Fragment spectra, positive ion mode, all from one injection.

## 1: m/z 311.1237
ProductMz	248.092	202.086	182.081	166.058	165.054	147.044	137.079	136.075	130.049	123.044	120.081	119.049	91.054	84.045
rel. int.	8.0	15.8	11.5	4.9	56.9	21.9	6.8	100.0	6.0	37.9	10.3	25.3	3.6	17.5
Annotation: Level 2: Glutamyltyrosine | C14H18N2O6 | [M+H]+ | NC(CCC(=O)NC(Cc1ccc(O)cc1)C(=O)O)C(=O)O. Observed at 0.5 min.
Annotated peaks: 84.045 = C4H6NO+; 91.054 = C7H7+ benzyl/tropylium; 119.049 = C8H7O+; 123.044 = C7H7O2+; 130.049 = C5H8NO3+ (*C(=O)CCC(N)C(=O)O); 136.075 = C8H10NO+ tyrosine immonium; 147.044 = C9H7O2+; 165.054 = C9H9O3+ (*C(Cc1ccc(O)cc1)C(=O)O); 182.081 = C9H12NO3+ (*NC(Cc1ccc(O)cc1)C(=O)O); 202.086 = C12H12NO2+; 248.092 = C13H14NO4+ loss of CH5NO2

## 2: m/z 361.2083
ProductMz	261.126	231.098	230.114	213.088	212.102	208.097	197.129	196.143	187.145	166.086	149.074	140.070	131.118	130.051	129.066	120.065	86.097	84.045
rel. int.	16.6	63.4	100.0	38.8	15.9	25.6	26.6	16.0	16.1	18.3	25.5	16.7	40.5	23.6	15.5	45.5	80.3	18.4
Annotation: Ion C15H29N4O6+, likely [M+H]+ of C15H28N4O6; structure open. Observed at 0.6 min.
Annotated peaks: 84.045 = C4H6NO+; 86.097 = C5H12N+; 129.066 = C5H9N2O2+; 130.051 = C5H8NO3+; 131.118 = C6H15N2O+; 140.070 = C7H10NO2+; 166.086 = C9H12NO2+; 187.145 = C9H19N2O2+; 197.129 = C10H17N2O2+; 213.088 = C9H13N2O4+; 231.098 = C9H15N2O5+

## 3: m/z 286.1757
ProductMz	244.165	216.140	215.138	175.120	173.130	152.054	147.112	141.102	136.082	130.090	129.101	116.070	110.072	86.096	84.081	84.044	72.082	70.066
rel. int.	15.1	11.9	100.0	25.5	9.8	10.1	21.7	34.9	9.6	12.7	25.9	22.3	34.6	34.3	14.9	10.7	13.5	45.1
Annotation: Ion C13H24N3O4+, likely [M+H]+ of C13H23N3O4; structure open. Observed at 0.6 min.
Chance of each structure for C13H23N3O4 [M+H]+: Ala-Pro-Val, CC(N)C(=O)N1CCCC1C(=O)NC(C(=O)O)C(C)C: 27%; none of these: 73%
Annotated peaks: 72.082 = C4H10N+; 84.044 = C4H6NO+; 84.081 = C5H10N+; 86.096 = C5H12N+; 110.072 = C5H8N3+; 116.070 = C5H10NO2+; 141.102 = C7H13N2O+; 147.112 = C6H15N2O2+; 215.138 = C10H19N2O3+ loss of C3H5NO; 244.165 = C11H22N3O3+ loss of C2H2O

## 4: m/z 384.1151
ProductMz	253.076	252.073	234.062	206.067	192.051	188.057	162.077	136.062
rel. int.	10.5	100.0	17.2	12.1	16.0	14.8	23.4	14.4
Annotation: [M+H]+ of S-N6-succinyladenosine (C14H17N5O8); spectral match. O=C(O)CC(Nc1ncnc2c1ncn2C1OC(CO)C(O)C1O)C(=O)O. Compound class: Purine nucleosides. Observed at 0.7 min.
Annotated peaks: 136.062 = C5H6N5+ protonated adenine; 162.077 = C7H8N5+; 188.057 = C8H6N5O+; 192.051 = C7H6N5O2+; 206.067 = C8H8N5O2+; 234.062 = C9H8N5O3+; 252.073 = C9H10N5O4+ (*n1cnc2c(NC(CC(=O)O)C(=O)O)ncnc21)

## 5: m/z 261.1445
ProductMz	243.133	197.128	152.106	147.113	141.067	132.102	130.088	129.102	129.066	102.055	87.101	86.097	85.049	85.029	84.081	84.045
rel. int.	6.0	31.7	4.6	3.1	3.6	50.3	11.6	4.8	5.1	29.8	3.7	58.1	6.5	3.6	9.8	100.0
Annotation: Ion C11H21N2O5+, likely [M+H]+ of C11H20N2O5; structure open. Likely class: Carboxylic acids and derivatives. Observed at 0.7 min.
Chance of each structure for C11H20N2O5 [M+H]+: Glu-Leu, CC(C)CC(NC(=O)C(N)CCC(=O)O)C(=O)O: 50%; glutamylisoleucine, CCC(C)C(NC(=O)C(N)CCC(=O)O)C(=O)O: 4%; none of these: 46%
Annotated peaks: 84.045 = C4H6NO+; 84.081 = C5H10N+; 86.097 = C5H12N+; 102.055 = C4H8NO2+; 129.066 = C5H9N2O2+; 132.102 = C6H14NO2+; 152.106 = C9H14NO+; 197.128 = C10H17N2O2+ loss of CH2O2 + H2O; 243.133 = C11H19N2O4+ loss of H2O

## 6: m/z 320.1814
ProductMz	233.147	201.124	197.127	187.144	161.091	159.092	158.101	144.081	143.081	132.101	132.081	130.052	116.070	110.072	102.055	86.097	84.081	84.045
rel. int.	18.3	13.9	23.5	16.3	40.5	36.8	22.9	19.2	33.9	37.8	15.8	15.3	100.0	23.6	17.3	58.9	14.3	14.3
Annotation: Ion C13H26N3O6+, likely [M+H]+ of C13H25N3O6; structure open. Observed at 0.8 min.
Chance of each structure for C13H25N3O6 [M+H]+: Ser-Thr-Ile, CCC(C)C(NC(=O)C(NC(=O)C(N)CO)C(C)O)C(=O)O: 14%; Ser-Thr-Leu, CC(C)CC(NC(=O)C(NC(=O)C(N)CO)C(C)O)C(=O)O: 10%; none of these: 76%
Annotated peaks: 84.045 = C4H6NO+; 84.081 = C5H10N+; 86.097 = C5H12N+; 102.055 = C4H8NO2+; 110.072 = C5H8N3+; 116.070 = C5H10NO2+; 130.052 = C8H6N2+•; 132.081 = C9H10N+; 132.101 = C6H14NO2+; 143.081 = C6H11N2O2+; 144.081 = C10H10N+; 159.092 = C10H11N2+; 187.144 = C9H19N2O2+; 201.124 = C9H17N2O3+

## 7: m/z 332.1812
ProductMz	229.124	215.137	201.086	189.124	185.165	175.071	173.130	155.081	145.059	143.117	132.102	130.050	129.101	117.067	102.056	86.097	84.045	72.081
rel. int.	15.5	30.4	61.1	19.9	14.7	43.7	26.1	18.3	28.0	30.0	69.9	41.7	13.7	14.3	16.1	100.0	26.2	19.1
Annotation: Ion C14H26N3O6+, likely [M+H]+ of C14H25N3O6; structure open. Observed at 0.8 min.
Annotated peaks: 72.081 = C4H10N+; 84.045 = C4H6NO+; 86.097 = C5H12N+; 102.056 = C4H8NO2+; 130.050 = C5H8NO3+; 132.102 = C6H14NO2+; 155.081 = C7H11N2O2+; 175.071 = C6H11N2O4+; 185.165 = C10H21N2O+; 189.124 = C8H17N2O3+; 201.086 = C8H13N2O4+

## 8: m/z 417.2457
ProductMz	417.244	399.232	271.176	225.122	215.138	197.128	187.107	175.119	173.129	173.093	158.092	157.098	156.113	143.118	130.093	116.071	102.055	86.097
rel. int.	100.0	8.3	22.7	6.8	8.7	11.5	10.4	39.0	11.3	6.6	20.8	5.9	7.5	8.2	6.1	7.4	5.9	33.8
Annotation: Ion C17H33N6O6+, likely [M+H]+ of C17H32N6O6; structure open. Likely class: Polypeptides. Observed at 0.9 min.
Annotated peaks: 86.097 = C5H12N+; 102.055 = C4H8NO2+; 116.071 = C5H10NO2+; 143.118 = C7H15N2O+; 156.113 = C7H14N3O+; 157.098 = C7H13N2O2+; 158.092 = C6H12N3O2+; 173.129 = C8H17N2O2+; 175.119 = C6H15N4O2+; 187.107 = C8H15N2O3+; 197.128 = C10H17N2O2+; 225.122 = C9H15N5O2+•; 271.176 = C12H23N4O3+; 417.244 = precursor

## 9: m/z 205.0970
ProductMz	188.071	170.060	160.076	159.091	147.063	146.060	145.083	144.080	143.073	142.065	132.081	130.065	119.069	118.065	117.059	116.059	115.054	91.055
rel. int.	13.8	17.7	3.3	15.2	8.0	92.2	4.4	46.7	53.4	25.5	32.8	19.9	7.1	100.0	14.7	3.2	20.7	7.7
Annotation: [M+H]+, C11H12N2O2, NC(Cc1c[nH]c2ccccc12)C(=O)O, Tryptophan [level 2]. Compound class: Organoheterocyclic compounds / Indoles and derivatives. Observed at 1.0 min.
Annotated peaks: 91.055 = C7H7+; 115.054 = C9H7+ loss of C2H6N2O2; 118.065 = C8H8N+ (*c1c[nH]c2ccccc12); 130.065 = C9H8N+ indolylmethyl (quinolinium); 132.081 = C9H10N+ (*Cc1c[nH]c2ccccc12); 142.065 = C10H8N+ loss of CH5NO2; 143.073 = C10H9N+•; 144.080 = C10H10N+ loss of CH3NO2; 146.060 = C9H8NO+ loss of C2H5NO; 159.091 = C10H11N2+ tryptophan immonium; 170.060 = C11H8NO+ loss of H2O + NH3; 188.071 = C11H10NO2+ loss of NH3

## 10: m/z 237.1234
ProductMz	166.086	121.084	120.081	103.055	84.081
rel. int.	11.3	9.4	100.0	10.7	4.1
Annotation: Ion C12H17N2O3+, likely [M+H]+ of C12H16N2O3; structure open. Likely class: Carboxylic acids and derivatives. Observed at 1.0 min.
Annotated peaks: 84.081 = C5H10N+; 103.055 = C8H7+; 166.086 = C9H12NO2+ loss of C3H5NO

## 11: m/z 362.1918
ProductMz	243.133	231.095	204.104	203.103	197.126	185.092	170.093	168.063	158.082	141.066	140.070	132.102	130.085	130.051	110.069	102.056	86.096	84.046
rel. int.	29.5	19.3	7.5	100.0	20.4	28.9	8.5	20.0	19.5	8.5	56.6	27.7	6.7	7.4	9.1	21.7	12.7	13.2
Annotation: Ion C15H28N3O7+, likely [M+H]+ of C15H27N3O7; structure open. Observed at 1.3 min.
Chance of each structure for C15H27N3O7 [M+H]+: Thr-Glu-Leu, CC(C)CC(NC(=O)C(CCC(=O)O)NC(=O)C(N)C(C)O)C(=O)O: 16%; Thr-Glu-Ile, CCC(C)C(NC(=O)C(CCC(=O)O)NC(=O)C(N)C(C)O)C(=O)O: 14%; none of these: 70%
Annotated peaks: 86.096 = C5H12N+; 130.085 = C6H12NO2+; 132.102 = C6H14NO2+; 140.070 = C7H10NO2+; 141.066 = C6H9N2O2+; 158.082 = C7H12NO3+; 185.092 = C8H13N2O3+; 203.103 = C8H15N2O4+; 243.133 = C11H19N2O4+

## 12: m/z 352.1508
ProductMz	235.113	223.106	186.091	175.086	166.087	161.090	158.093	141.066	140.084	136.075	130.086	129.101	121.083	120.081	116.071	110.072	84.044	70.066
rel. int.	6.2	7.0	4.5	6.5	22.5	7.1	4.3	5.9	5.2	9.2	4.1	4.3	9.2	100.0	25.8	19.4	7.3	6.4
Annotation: Ion C16H22N3O6+, likely [M+H]+ of C16H21N3O6; structure open. Observed at 1.3 min.
Annotated peaks: 84.044 = C4H6NO+; 110.072 = C5H8N3+; 116.071 = C5H10NO2+; 130.086 = C6H12NO2+; 136.075 = C8H10NO+; 141.066 = C6H9N2O2+; 166.087 = C9H12NO2+; 175.086 = C10H11N2O+; 186.091 = C12H12NO+

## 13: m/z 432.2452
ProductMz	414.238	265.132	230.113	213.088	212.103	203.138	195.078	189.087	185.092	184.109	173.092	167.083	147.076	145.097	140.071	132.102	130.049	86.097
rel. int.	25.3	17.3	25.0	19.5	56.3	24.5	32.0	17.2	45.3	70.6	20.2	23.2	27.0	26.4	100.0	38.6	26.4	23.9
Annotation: Ion C18H34N5O7+, likely [M+H]+ of C18H33N5O7; structure open. Observed at 1.4 min.
Chance of each structure for C18H33N5O7 [M+H]+: CC(C)CC(NC(=O)C(C)NC(=O)C(NC(=O)C(N)CCC(N)=O)C(C)O)C(=O)O (in silico): 9%; CCC(C)C(NC(=O)C(C)NC(=O)C(NC(=O)C(N)CCC(N)=O)C(C)O)C(=O)O (in silico): 5%; none of these: 86%
Annotated peaks: 86.097 = C5H12N+; 130.049 = C5H8NO3+; 132.102 = C6H14NO2+; 140.071 = C7H10NO2+; 145.097 = C6H13N2O2+; 147.076 = C5H11N2O3+; 173.092 = C7H13N2O3+; 184.109 = C8H14N3O2+; 185.092 = C8H13N2O3+; 189.087 = C7H13N2O4+; 195.078 = C12H9N3+•; 203.138 = C9H19N2O3+; 212.103 = C9H14N3O3+; 213.088 = C9H13N2O4+; 230.113 = C9H16N3O4+; 265.132 = C14H19NO4+•

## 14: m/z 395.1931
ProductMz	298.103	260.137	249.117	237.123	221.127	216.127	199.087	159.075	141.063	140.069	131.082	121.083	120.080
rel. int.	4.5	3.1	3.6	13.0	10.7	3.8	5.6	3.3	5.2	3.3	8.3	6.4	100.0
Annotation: Ion C18H27N4O6+, likely [M+H]+ of C18H26N4O6; structure open. Likely class: Polypeptides. Observed at 1.5 min.
Chance of each structure for C18H26N4O6 [M+H]+: CC(NC(=O)C(Cc1ccccc1)NC(=O)C(NC(=O)CN)C(C)O)C(=O)O (in silico): 20%; none of these: 80%
Annotated peaks: 131.082 = C5H11N2O2+; 199.087 = C12H11N2O+; 237.123 = C12H17N2O3+; 298.103 = C12H16N3O6+ loss of C6H11N

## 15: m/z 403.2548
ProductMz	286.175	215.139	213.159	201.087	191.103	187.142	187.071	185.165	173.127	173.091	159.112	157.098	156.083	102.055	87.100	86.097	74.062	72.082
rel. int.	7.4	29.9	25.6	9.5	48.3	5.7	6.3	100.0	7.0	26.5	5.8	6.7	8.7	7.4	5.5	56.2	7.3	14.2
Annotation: Ion C18H35N4O6+, likely [M+H]+ of C18H34N4O6; structure open. Likely class: Polypeptides. Observed at 1.5 min.
Annotated peaks: 86.097 = C5H12N+; 102.055 = C4H8NO2+; 157.098 = C7H13N2O2+; 159.112 = C7H15N2O2+; 173.091 = C7H13N2O3+; 185.165 = C10H21N2O+; 187.071 = C7H11N2O4+; 191.103 = C7H15N2O4+; 201.087 = C8H13N2O4+; 213.159 = C11H21N2O2+; 215.139 = C10H19N2O3+; 286.175 = C13H24N3O4+

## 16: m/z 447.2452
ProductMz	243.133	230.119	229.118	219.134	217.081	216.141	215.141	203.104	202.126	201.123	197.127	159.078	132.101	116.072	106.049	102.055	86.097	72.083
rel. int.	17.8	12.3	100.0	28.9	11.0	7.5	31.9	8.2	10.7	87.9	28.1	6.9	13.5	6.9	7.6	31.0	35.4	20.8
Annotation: Ion C19H35N4O8+, likely [M+H]+ of C19H34N4O8; structure open. Likely class: Polypeptides. Observed at 1.5 min.
Chance of each structure for C19H34N4O8 [M+H]+: CC(C)CC(NC(=O)C(CCC(=O)O)NC(=O)C(N)C(C)C)C(=O)NC(CO)C(=O)O (in silico): 12%; CCC(C)C(NC(=O)C(CCC(=O)O)NC(=O)C(N)C(C)C)C(=O)NC(CO)C(=O)O (in silico): 5%; none of these: 83%
Annotated peaks: 86.097 = C5H12N+; 102.055 = C4H8NO2+; 106.049 = C3H8NO3+; 132.101 = C6H14NO2+; 201.123 = C9H17N2O3+; 203.104 = C8H15N2O4+; 215.141 = C13H17N3+•; 217.081 = C8H13N2O5+; 219.134 = C9H19N2O4+; 229.118 = C10H17N2O4+

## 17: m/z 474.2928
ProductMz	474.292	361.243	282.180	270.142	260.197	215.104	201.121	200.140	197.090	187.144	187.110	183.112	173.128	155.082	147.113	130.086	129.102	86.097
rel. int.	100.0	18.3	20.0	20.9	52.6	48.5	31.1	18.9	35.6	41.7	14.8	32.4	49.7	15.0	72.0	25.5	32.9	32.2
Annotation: Ion C21H40N5O7+, likely [M+H]+ of C21H39N5O7; structure open. Likely class: Carboxylic acids and derivatives. Observed at 1.6 min.
Chance of each structure for C21H39N5O7 [M+H]+: CC(=O)NC(C)C(=O)NC(C(=O)NC(CC(C)C)C(=O)NC(CCCCN)C(=O)O)C(C)O (in silico): 13%; none of these: 87%
Annotated peaks: 86.097 = C5H12N+; 130.086 = C6H12NO2+; 147.113 = C6H15N2O2+; 155.082 = C7H11N2O2+; 173.128 = C8H17N2O2+; 183.112 = C9H15N2O2+; 187.110 = C11H13N3+•; 187.144 = C9H19N2O2+; 260.197 = C12H26N3O3+; 361.243 = C16H33N4O5+; 474.292 = precursor

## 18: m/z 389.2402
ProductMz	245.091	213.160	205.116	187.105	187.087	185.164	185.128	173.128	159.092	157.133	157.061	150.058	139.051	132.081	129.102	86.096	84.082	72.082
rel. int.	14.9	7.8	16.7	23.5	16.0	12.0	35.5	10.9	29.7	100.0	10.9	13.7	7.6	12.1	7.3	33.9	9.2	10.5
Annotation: Ion C17H33N4O6+, likely [M+H]+ of C17H32N4O6; structure open. Likely class: Polypeptides. Observed at 1.7 min.
Annotated peaks: 86.096 = C5H12N+; 132.081 = C9H10N+; 139.051 = C6H7N2O2+; 157.061 = C6H9N2O3+; 157.133 = C8H17N2O+; 159.092 = C10H11N2+; 173.128 = C8H17N2O2+; 185.128 = C9H17N2O2+; 187.087 = C11H11N2O+; 213.160 = C11H21N2O2+

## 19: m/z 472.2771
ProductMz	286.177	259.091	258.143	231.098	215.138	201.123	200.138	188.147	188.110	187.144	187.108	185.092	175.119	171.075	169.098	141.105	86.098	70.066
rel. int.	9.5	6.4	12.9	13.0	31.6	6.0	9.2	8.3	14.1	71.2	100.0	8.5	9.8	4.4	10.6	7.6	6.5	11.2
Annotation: Ion C21H38N5O7+, likely [M+H]+ of C21H37N5O7; structure open. Likely class: Polypeptides. Observed at 1.8 min.
Chance of each structure for C21H37N5O7 [M+H]+: CC(C)CC(NC(=O)C(N)C(C)O)C(=O)NC(C)C(=O)N1CCCC1C(=O)NC(C)C(=O)O (in silico): 17%; none of these: 83%
Annotated peaks: 70.066 = C4H8N+; 169.098 = C8H13N2O2+; 175.119 = C6H15N4O2+; 185.092 = C8H13N2O3+; 187.108 = C8H15N2O3+; 187.144 = C9H19N2O2+; 201.123 = C9H17N2O3+; 215.138 = C10H19N2O3+; 231.098 = C9H15N2O5+

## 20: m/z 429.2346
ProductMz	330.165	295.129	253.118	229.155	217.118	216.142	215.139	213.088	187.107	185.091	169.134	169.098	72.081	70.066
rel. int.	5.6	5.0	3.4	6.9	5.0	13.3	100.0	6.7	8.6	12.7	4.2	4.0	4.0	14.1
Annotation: Ion C19H33N4O7+, likely [M+H]+ of C19H32N4O7; structure open. Likely class: Polypeptides. Observed at 1.8 min.
Chance of each structure for C19H32N4O7 [M+H]+: CC(C)C(N)C(=O)NC(CC(=O)O)C(=O)N1CCCC1C(=O)NC(C(=O)O)C(C)C (in silico): 16%; none of these: 84%
Annotated peaks: 169.098 = C8H13N2O2+; 169.134 = C9H17N2O+; 215.139 = C10H19N2O3+; 217.118 = C9H17N2O4+; 229.155 = C11H21N2O3+; 295.129 = C14H19N2O5+; 330.165 = C14H24N3O6+ loss of C5H9NO

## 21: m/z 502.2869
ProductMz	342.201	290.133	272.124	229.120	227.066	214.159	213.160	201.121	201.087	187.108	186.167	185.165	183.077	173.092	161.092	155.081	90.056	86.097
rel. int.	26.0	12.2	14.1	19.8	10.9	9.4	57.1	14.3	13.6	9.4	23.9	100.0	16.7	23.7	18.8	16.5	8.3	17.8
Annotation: Ion C22H40N5O8+, likely [M+H]+ of C22H39N5O8; structure open. Likely class: Polypeptides. Observed at 1.9 min.
Annotated peaks: 86.097 = C5H12N+; 90.056 = C3H8NO2+; 155.081 = C7H11N2O2+; 161.092 = C6H13N2O3+; 173.092 = C7H13N2O3+; 183.077 = C8H11N2O3+; 185.165 = C10H21N2O+; 187.108 = C8H15N2O3+; 201.087 = C8H13N2O4+; 213.160 = C11H21N2O2+; 214.159 = C15H20N+; 227.066 = C9H11N2O5+; 229.120 = C13H15N3O+•; 272.124 = C11H18N3O5+; 342.201 = C16H28N3O5+

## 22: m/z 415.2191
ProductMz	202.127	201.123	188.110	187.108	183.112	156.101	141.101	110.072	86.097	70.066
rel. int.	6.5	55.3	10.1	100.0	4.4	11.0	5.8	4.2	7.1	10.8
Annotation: Ion C18H31N4O7+, likely [M+H]+ of C18H30N4O7; structure open. Likely class: Polypeptides. Observed at 2.0 min.
Chance of each structure for C18H30N4O7 [M+H]+: CCC(C)C(NC(=O)C(N)CC(=O)O)C(=O)N1CCCC1C(=O)NC(C)C(=O)O (in silico): 8%; CC(C)CC(NC(=O)C(N)CC(=O)O)C(=O)N1CCCC1C(=O)NC(C)C(=O)O (in silico): 4%; none of these: 88%
Annotated peaks: 86.097 = C5H12N+; 141.101 = C7H13N2O+; 156.101 = C8H14NO2+; 183.112 = C9H15N2O2+; 187.108 = C8H15N2O3+; 201.123 = C9H17N2O3+

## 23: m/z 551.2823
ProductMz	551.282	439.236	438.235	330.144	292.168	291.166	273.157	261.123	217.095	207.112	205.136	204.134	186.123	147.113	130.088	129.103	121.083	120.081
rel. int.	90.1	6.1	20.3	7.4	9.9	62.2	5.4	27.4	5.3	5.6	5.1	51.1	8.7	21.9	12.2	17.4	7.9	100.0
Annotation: Ion C25H39N6O8+, likely [M+H]+ of C25H38N6O8; structure open. Likely class: Polypeptides. Observed at 2.1 min.
Chance of each structure for C25H38N6O8 [M+H]+: CC(=O)NC(C)C(=O)NC(Cc1ccccc1)C(=O)NC(CO)C(=O)NCC(=O)NC(CCCCN)C(=O)O (in silico): 23%; none of these: 77%
Annotated peaks: 147.113 = C6H15N2O2+; 186.123 = C8H16N3O2+; 204.134 = C8H18N3O3+; 207.112 = C11H15N2O2+; 261.123 = C14H17N2O3+; 291.166 = C11H23N4O5+; 330.144 = C17H20N3O4+; 438.235 = C20H32N5O6+; 551.282 = precursor

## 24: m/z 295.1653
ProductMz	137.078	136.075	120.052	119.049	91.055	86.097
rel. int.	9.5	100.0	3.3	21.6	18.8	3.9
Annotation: Neutral formula C15H22N2O4 ([M+H]+); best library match H-Tyr-Leu-OH, SMILES CC(C)CC(NC(=O)C(N)Cc1ccc(O)cc1)C(=O)O. The isomer H-Tyr-Ile-OH (CCC(C)C(NC(=O)C(N)Cc1ccc(O)cc1)C(=O)O) fits about as well. Observed at 2.2 min.
Annotated peaks: 86.097 = C5H12N+; 91.055 = C7H7+; 119.049 = C8H7O+; 136.075 = C8H10NO+

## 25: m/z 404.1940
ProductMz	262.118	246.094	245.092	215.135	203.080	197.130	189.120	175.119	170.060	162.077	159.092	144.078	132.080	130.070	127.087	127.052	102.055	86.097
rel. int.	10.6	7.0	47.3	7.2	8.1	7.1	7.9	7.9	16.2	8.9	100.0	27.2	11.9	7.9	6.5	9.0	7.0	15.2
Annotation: Ion C19H26N5O5+, likely [M+H]+ of C19H25N5O5; structure open. Likely class: Polypeptides. Observed at 2.3 min.
Chance of each structure for C19H25N5O5 [M+H]+: CC(N)C(=O)NC(C)C(=O)NC(Cc1c[nH]c2ccccc12)C(=O)NCC(=O)O (in silico): 22%; none of these: 78%
Annotated peaks: 86.097 = C5H12N+; 102.055 = C4H8NO2+; 127.087 = C6H11N2O+; 132.080 = C9H10N+; 159.092 = C10H11N2+; 170.060 = C11H8NO+; 175.119 = C6H15N4O2+; 245.092 = C13H13N2O3+; 262.118 = C13H16N3O3+

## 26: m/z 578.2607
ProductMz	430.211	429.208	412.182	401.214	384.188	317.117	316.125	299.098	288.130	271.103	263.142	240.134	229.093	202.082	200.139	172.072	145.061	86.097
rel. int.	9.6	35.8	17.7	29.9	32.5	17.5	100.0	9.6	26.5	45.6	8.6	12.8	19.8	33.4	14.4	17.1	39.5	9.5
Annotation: Ion C22H40N7O9S+, likely [M+H]+ of C22H39N7O9S; structure open. Observed at 2.4 min.
Annotated peaks: 86.097 = C5H12N+; 145.061 = C5H9N2O3+; 172.072 = C6H10N3O3+; 200.139 = C9H18N3O2+; 202.082 = C7H12N3O4+; 229.093 = C8H13N4O4+; 240.134 = C11H18N3O3+; 299.098 = C11H15N4O6+; 316.125 = C11H18N5O6+; 384.188 = C16H26N5O6+; 401.214 = C16H29N6O6+

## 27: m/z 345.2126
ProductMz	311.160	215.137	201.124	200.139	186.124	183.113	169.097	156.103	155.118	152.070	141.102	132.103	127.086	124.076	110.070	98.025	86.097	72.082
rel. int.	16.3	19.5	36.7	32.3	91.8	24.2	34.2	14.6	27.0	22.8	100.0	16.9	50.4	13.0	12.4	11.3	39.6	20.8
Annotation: Ion C15H29N4O5+, likely [M+H]+ of C15H28N4O5; structure open. Observed at 2.4 min.
Chance of each structure for C15H28N4O5 [M+H]+: Asn-Val-Leu, CC(C)CC(NC(=O)C(NC(=O)C(N)CC(N)=O)C(C)C)C(=O)O: 19%; Asn-Val-Ile, CCC(C)C(NC(=O)C(NC(=O)C(N)CC(N)=O)C(C)C)C(=O)O: 5%; none of these: 76%
Annotated peaks: 86.097 = C5H12N+; 124.076 = C7H10NO+; 127.086 = C6H11N2O+; 132.103 = C6H14NO2+; 141.102 = C7H13N2O+; 152.070 = C8H10NO2+; 155.118 = C8H15N2O+; 169.097 = C8H13N2O2+; 183.113 = C9H15N2O2+; 186.124 = C8H16N3O2+; 200.139 = C9H18N3O2+; 201.124 = C9H17N2O3+

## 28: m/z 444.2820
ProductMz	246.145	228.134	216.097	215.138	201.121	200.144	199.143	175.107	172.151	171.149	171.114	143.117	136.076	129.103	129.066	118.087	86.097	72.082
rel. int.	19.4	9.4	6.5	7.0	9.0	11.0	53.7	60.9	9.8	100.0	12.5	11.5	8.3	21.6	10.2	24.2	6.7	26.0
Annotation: Ion C20H38N5O6+, likely [M+H]+ of C20H37N5O6; structure open. Likely class: Polypeptides. Observed at 2.6 min.
Chance of each structure for C20H37N5O6 [M+H]+: CC(NC(=O)C(NC(=O)C(N)C(C)C)C(C)C)C(=O)NCC(=O)NC(C(=O)O)C(C)C (in silico): 21%; none of these: 79%
Annotated peaks: 86.097 = C5H12N+; 118.087 = C5H12NO2+; 129.066 = C5H9N2O2+; 136.076 = C8H10NO+; 143.117 = C7H15N2O+; 171.114 = C8H15N2O2+; 171.149 = C9H19N2O+; 175.107 = C7H15N2O3+; 215.138 = C10H19N2O3+; 216.097 = C8H14N3O4+; 228.134 = C10H18N3O3+; 246.145 = C10H20N3O4+

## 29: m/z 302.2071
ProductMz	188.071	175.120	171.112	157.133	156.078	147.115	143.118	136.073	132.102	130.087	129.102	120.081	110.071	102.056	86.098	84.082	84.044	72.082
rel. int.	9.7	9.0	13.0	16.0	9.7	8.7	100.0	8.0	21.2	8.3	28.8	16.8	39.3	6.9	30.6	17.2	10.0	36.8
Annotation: Ion C14H28N3O4+, likely [M+H]+ of C14H27N3O4; structure open. Observed at 2.6 min.
Chance of each structure for C14H27N3O4 [M+H]+: Ala-Val-Leu, CC(C)CC(NC(=O)C(NC(=O)C(C)N)C(C)C)C(=O)O: 18%; Ala-Val-Ile, CCC(C)C(NC(=O)C(NC(=O)C(C)N)C(C)C)C(=O)O: 11%; none of these: 71%
Annotated peaks: 84.044 = C4H6NO+; 110.071 = C5H8N3+; 130.087 = C6H12NO2+; 132.102 = C6H14NO2+; 143.118 = C7H15N2O+; 157.133 = C8H17N2O+; 171.112 = C8H15N2O2+

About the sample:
Species: Mus musculus
Acquired on: impact
Method: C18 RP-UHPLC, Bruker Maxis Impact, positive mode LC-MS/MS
